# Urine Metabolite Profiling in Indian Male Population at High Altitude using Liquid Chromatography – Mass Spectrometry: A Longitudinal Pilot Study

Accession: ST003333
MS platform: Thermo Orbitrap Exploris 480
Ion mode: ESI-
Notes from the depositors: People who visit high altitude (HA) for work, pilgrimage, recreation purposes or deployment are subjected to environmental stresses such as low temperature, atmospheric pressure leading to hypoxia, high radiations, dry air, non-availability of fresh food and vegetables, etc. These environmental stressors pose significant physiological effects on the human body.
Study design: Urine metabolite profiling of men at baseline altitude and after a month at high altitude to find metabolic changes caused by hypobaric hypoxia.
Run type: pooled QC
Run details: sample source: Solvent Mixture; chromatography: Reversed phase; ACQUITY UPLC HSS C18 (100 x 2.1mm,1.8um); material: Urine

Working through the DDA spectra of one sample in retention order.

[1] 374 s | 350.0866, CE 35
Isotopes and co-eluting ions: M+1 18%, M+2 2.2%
59.014 423 C2H3O2-
71.014 174 C3H3O2-
72.993 254 C2HO3-
85.029 531 C4H5O2-
89.024 170 C3H5O3-
95.013 140 C5H3O2-
99.008 154 C4H3O3-
101.024 118
103.003 241 C3H3O4-
113.024 999 C5H5O3-
130.066 143 C9H8N-
131.035 202
174.055 340 C10H8NO2- (loss of C6H8O6)
193.035 493
ID: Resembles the [M-H]- spectrum of 4-Methylumbelliferyl glucuronide (Cc1cc(=O)oc2cc(OC3OC(C(=O)O)C(O)C(O)C3O)ccc12, m/z 351.0722); the precursor differs by +HN -O. Ion C16H16NO8-, neutral C16H17NO8. The link is tentative.

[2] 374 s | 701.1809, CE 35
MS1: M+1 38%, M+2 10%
85.029 174 C4H5O2-
89.024 69 C3H5O3-
95.014 65 C5H3O2-
99.008 58 C4H3O3-
101.024 50 C4H5O3-
103.003 117 C3H3O4-
113.024 674 C5H5O3-
130.066 60 C9H8N-
131.035 103 C5H7O4-
174.055 379 C10H8NO2-
175.024 132 C6H7O6-
175.059 35
193.035 999 C6H9O7-
194.038 56
ID: The ion is C32H33N2O16-. Estimated probability 0.96.
Possible structures for C16H17NO8 [2M-H]- (probability): Indolylacetylglucuronide, O=C(Cc1c[nH]c2ccccc12)OC1OC(C(=O)O)C(O)C(O)C1O 19% | O=C(O)C1OC(OC2C(=NO)C=Cc3ccccc32)C(O)C(O)C1O 8% | O=C(Cc1cc2ccccc2[nH]1)OC1OC(C(=O)O)C(O)C(O)C1O (in silico) 4% | not listed 69%

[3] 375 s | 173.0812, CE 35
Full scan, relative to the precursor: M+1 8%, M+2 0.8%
57.034 15 C3H5O- (loss of C5H8O3)
83.050 50 C5H7O- (loss of C3H6O3)
111.081 999 C7H11O- (loss of CH2O3)
112.084 69
129.092 75 C7H13O2- (loss of CO2)
173.081 506 precursor
ID: C8H14O4, seen as [M-H]-. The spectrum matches Suberic acid, O=C(O)CCCCCCC(=O)O (MSI level 2). In shorthand, FA 8:1;O2. Belongs to Lipids and lipid-like molecules > Fatty Acyls.

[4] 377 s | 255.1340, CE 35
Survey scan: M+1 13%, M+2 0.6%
101.072 11
109.040 22
127.051 178 C5H7N2O2- (loss of C7H12O2)
128.035 31
145.061 999 C5H9N2O3- (loss of C7H10O)
146.065 53
193.134 10
255.134 21 precursor
ID: The ion is C12H19N2O4-. Class: Carboxylic acids and derivatives. Estimated probability 1.00.

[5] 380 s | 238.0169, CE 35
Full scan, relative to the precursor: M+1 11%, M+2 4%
59.014 67 C2H3O2- (loss of C8H5NO2S)
74.024 24
79.957 999
80.956 12
80.965 62 HO3S- (loss of C10H7NO)
96.960 45 HO4S- (loss of C10H7N)
109.065 19
135.081 11
158.061 960 C10H8NO- (loss of SO3)
159.064 87
195.102 22
238.017 348 precursor
ID: Ion C10H8NO4S-, likely [M-H]- of C10H9NO4S; structure open. Class: Naphthalenes. Estimated probability 1.00.

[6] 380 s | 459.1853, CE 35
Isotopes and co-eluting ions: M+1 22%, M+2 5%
59.014 119 C2H3O2-
71.014 105 C3H3O2-
75.008 181 C2H3O3-
85.029 189 C4H5O2-
87.008 54 C3H3O3-
99.008 86 C4H3O3-
113.024 489 C5H5O3-
157.014 52 C6H5O5-
175.024 139 C6H7O6-
265.144 108 C15H21O4- (loss of C6H10O7)
283.154 999 C15H23O5- (loss of C6H8O6)
284.158 162
397.185 140 C20H29O8- (loss of CH2O3)
459.186 472 precursor
ID: Ion C21H31O11-, likely [M-H]- of C21H32O11; structure open. Estimated probability 0.98.

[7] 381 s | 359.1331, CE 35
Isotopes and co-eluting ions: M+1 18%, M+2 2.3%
59.014 285 C2H3O2-
71.014 116 C3H3O2-
72.993 75 C2HO3-
75.008 110 C2H3O3-
85.029 423 C4H5O2-
89.024 77 C3H5O3-
95.013 118 C5H3O2-
99.008 120 C4H3O3-
103.003 86 C3H3O4-
113.024 706 C5H5O3-
117.019 64 C4H5O4-
183.102 999 C10H15O3- (loss of C6H8O6)
184.105 100
193.035 122 C6H9O7- (loss of C10H14O2)
ID: Ion C16H23O9-, likely [M-H]- of C16H24O9; structure open. Estimated probability 0.98.
Possible structures for C16H24O9 [M-H]- (probability): CC(=CC1C(C(=O)OC2OC(C(=O)O)C(O)C(O)C2O)C1(C)C)CO 12% | not listed 88%

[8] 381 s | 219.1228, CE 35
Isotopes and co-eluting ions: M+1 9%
59.014 90 C2H3O2- (loss of C8H16O3)
71.014 29
83.013 89 C4H3O2- (loss of C6H16O3)
101.024 64 C4H5O3- (loss of C6H14O2)
102.056 72
129.092 999 C7H13O2- (loss of C3H6O3)
130.095 71
137.097 33
139.040 33
139.112 42 C9H15O- (loss of CH4O4)
155.107 148 C9H15O2- (loss of CH2O2 + H2O)
201.113 211 C10H17O4- (loss of H2O)
202.116 32
219.123 493 precursor
ID: Ion C10H19O5-, likely [M-H]- of C10H20O5; structure open. Estimated probability 0.98.
Possible structures for C10H20O5 [M-H]- (probability): CCCCCC(O)C(O)CC(O)C(=O)O (in silico) 13% | 1,2,3,5-tetrahydroxydecan-4-one, CCCCCC(O)C(=O)C(O)C(O)CO 5% | not listed 82%

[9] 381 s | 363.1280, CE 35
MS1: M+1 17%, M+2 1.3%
59.014 187 C2H3O2-
71.014 133 C3H3O2-
75.009 87 C2H3O3-
85.029 402 C4H5O2-
89.024 65 C3H5O3-
95.013 145 C5H3O2-
99.008 135 C4H3O3-
103.003 70 C3H3O4-
113.024 722 C5H5O3-
117.019 81 C4H5O4-
125.097 198 C8H13O-
175.024 85 C6H7O6- (loss of C9H16O4)
187.097 999 C9H15O4- (loss of C6H8O6)
188.100 102
ID: Ion C15H23O10-, likely [M-H]- of C15H24O10; structure open. Estimated probability 0.99.

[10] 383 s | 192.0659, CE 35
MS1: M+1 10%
56.014 32
59.014 22
59.932 16
72.993 32
77.932 16
91.055 436 C7H7- (loss of C3H3NO3)
92.058 45
113.024 24
146.061 62 C9H8NO- (loss of CH2O2)
148.076 999 C9H10NO- (loss of CO2)
149.080 99
149.096 17
174.056 16
192.066 519 precursor
ID: The ion is C10H10NO3-. Estimated probability 1.00.

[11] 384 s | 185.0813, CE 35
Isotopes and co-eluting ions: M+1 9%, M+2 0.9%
59.014 25
81.071 54 C6H9- (loss of C3H4O4)
95.050 31
107.050 13
121.065 12
123.081 999 C8H11O- (loss of CH2O3)
124.084 74
141.092 558 C8H13O2- (loss of CO2)
142.095 44
185.081 755 precursor
ID: Ion C9H13O4-, likely [M-H]- of C9H14O4; structure open. Estimated probability 0.99.

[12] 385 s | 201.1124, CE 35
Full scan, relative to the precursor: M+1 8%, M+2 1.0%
57.034 194 C3H5O- (loss of C7H12O3)
59.014 108 C2H3O2- (loss of C8H14O2)
71.050 211 C4H7O- (loss of C6H10O3)
87.045 496 C4H7O2- (loss of C6H10O2)
111.045 95 C6H7O2- (loss of C4H10O2)
113.024 108 C5H5O3- (loss of C5H12O)
113.061 130 C6H9O2- (loss of C4H8O2)
121.102 144 C9H13- (loss of CH4O4)
131.035 102 C5H7O4- (loss of C5H10)
139.112 247 C9H15O- (loss of CH2O3)
155.107 567 C9H15O2- (loss of CH2O2)
165.091 110 C10H13O2- (loss of 2 H2O)
183.102 550 C10H15O3- (loss of H2O)
201.112 999 precursor
ID: The ion is C10H17O4-. Estimated probability 1.00.

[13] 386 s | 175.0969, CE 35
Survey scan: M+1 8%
42.925 33
44.998 56 CHO2- (loss of C7H14O2)
48.028 34
56.998 224 C2HO2- (loss of C6H14O2)
59.014 125 C2H3O2- (loss of C6H12O2)
72.993 105 C2HO3- (loss of C6H14O)
75.008 999 C2H3O3- (loss of C6H12O)
85.029 129 C4H5O2- (loss of C4H10O2)
90.017 35
108.013 33
115.040 37
131.050 110
175.097 989 precursor
ID: Ion C8H15O4-, likely [M-H]- of C8H16O4; structure open. Estimated probability 0.95.
Possible structures for C8H16O4 [M-H]- (probability): CCCCCC(O)C(O)C(=O)O 12% | 2,3-dihydroxy-6-methylheptanoic acid, CC(C)CCC(O)C(O)C(=O)O 4% | not listed 84%

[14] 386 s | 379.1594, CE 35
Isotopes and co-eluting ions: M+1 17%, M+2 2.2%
59.014 428 C2H3O2-
71.014 363 C3H3O2-
72.993 172 C2HO3-
75.008 535 C2H3O3-
85.029 416 C4H5O2-
87.008 480 C3H3O3-
89.024 162 C3H5O3-
103.003 147 C3H3O4-
113.024 741 C5H5O3-
117.019 149 C4H5O4-
175.024 137 C6H7O6-
185.118 692 C10H17O3- (loss of C6H10O7)
203.128 847 C10H19O4- (loss of C6H8O6)
379.160 999 precursor
ID: Ion C16H27O10-, likely [M-H]- of C16H28O10; structure open. Estimated probability 0.99.

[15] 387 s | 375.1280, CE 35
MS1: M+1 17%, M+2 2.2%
59.014 174 C2H3O2-
71.014 88 C3H3O2-
75.008 68 C2H3O3-
85.029 328 C4H5O2-
95.014 114 C5H3O2-
99.008 268 C4H3O3-
103.003 62 C3H3O4-
113.024 734 C5H5O3-
117.019 74 C4H5O4-
129.019 60 C5H5O4-
137.097 102 C9H13O-
175.024 94 C6H7O6-
199.097 999 C10H15O4- (loss of C6H8O6)
200.100 121
ID: Ion C16H23O10-, likely [M-H]- of C16H24O10; structure open. Estimated probability 0.98.

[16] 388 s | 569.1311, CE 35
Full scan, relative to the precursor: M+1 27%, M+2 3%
75.008 96 C2H3O3-
85.029 193 C4H5O2-
96.960 167 HO4S-
99.008 115 C4H3O3-
113.024 929 C5H5O3-
149.060 331 C9H9O2-
163.076 142 C10H11O2-
175.024 306 C6H7O6-
229.017 222 C9H9O5S-
243.032 694 C10H11O5S-
313.143 114 C19H21O4-
393.100 999 C19H21O7S- (loss of C6H8O6)
394.103 183
489.175 358 C25H29O10- (loss of SO3)
ID: Ion C25H29O13S-, likely [M-H]- of C25H30O13S; structure open. Estimated probability 0.99.

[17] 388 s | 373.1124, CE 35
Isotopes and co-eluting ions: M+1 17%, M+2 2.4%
59.014 298 C2H3O2-
71.014 153 C3H3O2-
75.008 176 C2H3O3-
85.029 507 C4H5O2-
95.013 180 C5H3O2-
99.008 221 C4H3O3-
103.003 115 C3H3O4-
113.024 999 C5H5O3-
117.019 103 C4H5O4-
129.019 82 C5H5O4-
153.092 667 C9H13O2-
175.024 93 C6H7O6- (loss of C10H14O4)
193.035 76 C6H9O7- (loss of C10H12O3)
197.081 137 C10H13O4- (loss of C6H8O6)
ID: Ion C16H21O10-, likely [M-H]- of C16H22O10; structure open. Estimated probability 0.98.

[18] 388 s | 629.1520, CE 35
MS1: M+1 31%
79.957 208
85.029 211 C4H5O2-
96.960 212 HO4S-
99.008 108 C4H3O3-
113.024 763 C5H5O3-
117.019 96 C4H5O4-
175.024 178 C6H7O6-
179.071 687 C10H11O3-
193.086 188 C11H13O3-
259.027 161 C10H11O6S-
273.043 999 C11H13O6S-
373.163 100 C21H25O6-
453.121 983 C21H25O9S- (loss of C6H8O6)
454.124 210
ID: Ion C27H33O15S-, likely [M-H]- of C27H34O15S; structure open. Class: Diarylheptanoids. Estimated probability 0.98.

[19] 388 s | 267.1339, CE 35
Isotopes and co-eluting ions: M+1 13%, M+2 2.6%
101.072 15
109.040 17
127.051 166 C5H7N2O2- (loss of C8H12O2)
128.035 32
145.061 999 C5H9N2O3- (loss of C8H10O)
146.065 45
267.134 51 precursor
ID: Ion C13H19N2O4-, likely [M-H]- of C13H20N2O4; structure open. Class: Carboxylic acids and derivatives. Estimated probability 0.99.

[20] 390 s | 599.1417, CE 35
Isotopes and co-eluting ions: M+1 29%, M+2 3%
85.029 217 C4H5O2-
95.013 86 C5H3O2-
96.960 132 HO4S-
99.008 124 C4H3O3-
103.003 82 C3H3O4-
113.024 882 C5H5O3-
163.076 105 C10H11O2-
175.024 248 C6H7O6-
179.071 374 C10H11O3-
243.032 988 C10H11O5S-
343.153 107 C20H23O5-
423.110 999 C20H23O8S- (loss of C6H8O6)
424.113 222
519.186 148 C26H31O11- (loss of SO3)
ID: Ion C26H31O14S-, likely [M-H]- of C26H32O14S; structure open. Estimated probability 0.98.

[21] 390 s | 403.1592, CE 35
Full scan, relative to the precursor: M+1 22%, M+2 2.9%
59.014 321 C2H3O2-
71.014 303 C3H3O2-
72.993 136 C2HO3-
75.008 397 C2H3O3-
85.029 529 C4H5O2-
87.008 199 C3H3O3-
87.045 116 C4H7O2-
89.024 131 C3H5O3-
99.008 127 C4H3O3-
103.003 112 C3H3O4-
113.024 999 C5H5O3-
175.024 101 C6H7O6-
227.128 309 C12H19O4- (loss of C6H8O6)
403.160 281 precursor
ID: Ion C18H27O10-, likely [M-H]- of C18H28O10; structure open. Estimated probability 0.96.

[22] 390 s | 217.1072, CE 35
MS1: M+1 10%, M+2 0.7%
59.014 16
89.006 13
127.112 7
137.097 31 C9H13O- (loss of CH4O4)
155.107 450 C9H15O2- (loss of CH2O3)
156.111 38
157.087 6
171.102 388 C9H15O3- (loss of CH2O2)
172.105 36
181.086 9
199.097 81 C10H15O4- (loss of H2O)
200.102 7
217.107 999 precursor
ID: The ion is C10H17O5-. Estimated probability 1.00.

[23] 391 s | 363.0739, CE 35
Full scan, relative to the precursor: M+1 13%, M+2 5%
75.008 195 C2H3O3-
79.957 999
80.965 872 HO3S-
85.029 198 C4H5O2-
113.024 437 C5H5O3-
187.133 277
192.079 147 C11H12O3-•
205.086 170 C12H13O3- (loss of C2H6O6S)
207.102 427 C12H15O3- (loss of C2H4O6S)
222.089 355 C12H14O4-•
237.112 551 C13H17O4- (loss of CH2O5S)
268.094 279 C13H16O6-•
283.118 257 C14H19O6- (loss of SO3)
363.074 419 precursor
ID: Ion C14H19O9S-, likely [M-H]- of C14H20O9S; structure open. Estimated probability 0.97.

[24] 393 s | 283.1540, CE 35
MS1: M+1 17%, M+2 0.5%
73.029 23 C3H5O2-
85.066 119 C5H9O- (loss of C10H14O4)
109.065 96 C7H9O- (loss of C8H14O4)
111.081 72 C7H11O- (loss of C8H12O4)
129.055 130 C6H9O3- (loss of C9H14O2)
137.097 24 C9H13O- (loss of C6H10O4)
155.071 108 C8H11O3- (loss of C7H12O2)
181.123 46 C11H17O2- (loss of C4H6O3)
203.034 79
225.113 51 C12H17O4- (loss of C3H6O)
247.133 30 C15H19O3- (loss of 2 H2O)
265.143 169 C15H21O4- (loss of H2O)
266.147 23
283.154 999 precursor
ID: Ion C15H23O5-, likely [M-H]- of C15H24O5; structure open. Estimated probability 0.97.

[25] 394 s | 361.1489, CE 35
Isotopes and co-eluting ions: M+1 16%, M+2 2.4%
59.014 349 C2H3O2-
71.014 346 C3H3O2-
72.993 178 C2HO3-
75.008 614 C2H3O3-
85.029 583 C4H5O2-
87.008 213 C3H3O3-
99.008 140 C4H3O3-
103.003 127 C3H3O4-
113.024 999 C5H5O3-
157.014 104 C6H5O5-
167.107 122 C10H15O2- (loss of C6H10O7)
175.024 138 C6H7O6- (loss of C10H18O3)
185.118 823 C10H17O3- (loss of C6H8O6)
361.150 594 precursor
ID: Ion C16H25O9-, likely [M-H]- of C16H26O9; structure open. Estimated probability 0.99.

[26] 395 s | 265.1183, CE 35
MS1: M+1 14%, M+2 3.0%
66.035 80 C4H4N- (loss of C9H13NO4)
78.959 27
94.029 999 C5H4NO- (loss of C8H13NO3)
95.033 54
96.969 19
128.071 37
135.117 10
170.081 13
177.128 15
222.879 11
223.108 993 C11H15N2O3- (loss of C2H2O)
224.111 118
265.118 273 precursor
ID: Ion C13H17N2O4-, likely [M-H]- of C13H18N2O4; structure open. Estimated probability 0.89.
Possible structures for C13H18N2O4 [M-H]- (probability): CC(=O)NC(CCCCn1cccc1C=O)C(=O)O (in silico) 19% | CC(=O)NC(CCCCn1ccccc1=O)C(=O)O (in silico) 3% | not listed 78%

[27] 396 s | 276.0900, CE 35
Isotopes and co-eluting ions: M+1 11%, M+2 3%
84.045 360 C4H6NO- (loss of C7H12O4S)
88.040 47 C3H6NO2- (loss of C8H12O3S)
113.061 27
128.035 664 C5H6NO3- (loss of C6H12O2S)
135.081 28
147.048 999 C6H11O2S- (loss of C5H7NO3)
147.084 36
148.052 58
162.022 757 C5H8NO3S- (loss of C6H10O2)
163.076 53 C10H11O2- (loss of CH7NO3S)
187.112 38
196.105 56
203.107 65
215.107 140
ID: The ion is C11H18NO5S-. Class: Carboxylic acids and derivatives. Estimated probability 1.00.

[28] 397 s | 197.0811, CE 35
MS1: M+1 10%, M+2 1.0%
59.014 275 C2H3O2- (loss of C8H10O2)
69.034 41 C4H5O- (loss of C6H8O3)
83.050 32
111.045 144 C6H7O2- (loss of C4H6O2)
113.024 42 C5H5O3- (loss of C5H8O)
117.071 31
135.081 396 C9H11O- (loss of CH2O3)
153.092 999 C9H13O2- (loss of CO2)
154.095 94
155.071 41 C8H11O3- (loss of C2H2O)
160.841 29
162.838 52
179.071 78 C10H11O3- (loss of H2O)
197.081 430 precursor
ID: Ion C10H13O4-, likely [M-H]- of C10H14O4; structure open. Estimated probability 0.98.

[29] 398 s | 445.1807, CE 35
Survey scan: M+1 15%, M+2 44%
59.014 108 C2H3O2-
71.014 88 C3H3O2-
72.993 104 C2HO3-
85.029 295 C4H5O2-
95.013 82 C5H3O2-
103.003 50 C3H3O4-
113.024 999 C5H5O3-
127.051 108 C5H7N2O2-
133.014 55 C4H5O5-
145.061 155 C5H9N2O3-
175.024 86 C6H7O6-
269.150 306 C13H21N2O4- (loss of C6H8O6)
269.175 81 C15H25O4- (loss of C4H4N2O6)
445.186 151 precursor
ID: Ion C19H29N2O10-, likely [M-H]- of C19H30N2O10; structure open. Estimated probability 0.98.

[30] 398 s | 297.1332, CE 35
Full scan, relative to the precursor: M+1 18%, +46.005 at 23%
57.034 171 C3H5O-
85.066 205 C5H9O-
95.086 150 C7H11-
129.055 175 C6H9O3- (loss of C9H12O3)
137.097 161 C9H13O- (loss of C6H8O5)
167.053 217
168.057 418 C12H8O-•
169.049 186
191.144 222 C13H19O- (loss of C2H2O5)
217.122 224 C14H17O2- (loss of CH4O4)
235.133 999 C14H19O3- (loss of CH2O3)
236.136 166
253.144 212 C14H21O4- (loss of CO2)
297.134 263 precursor
ID: Ion C15H21O6-, likely [M-H]- of C15H22O6; structure open. Estimated probability 0.99.
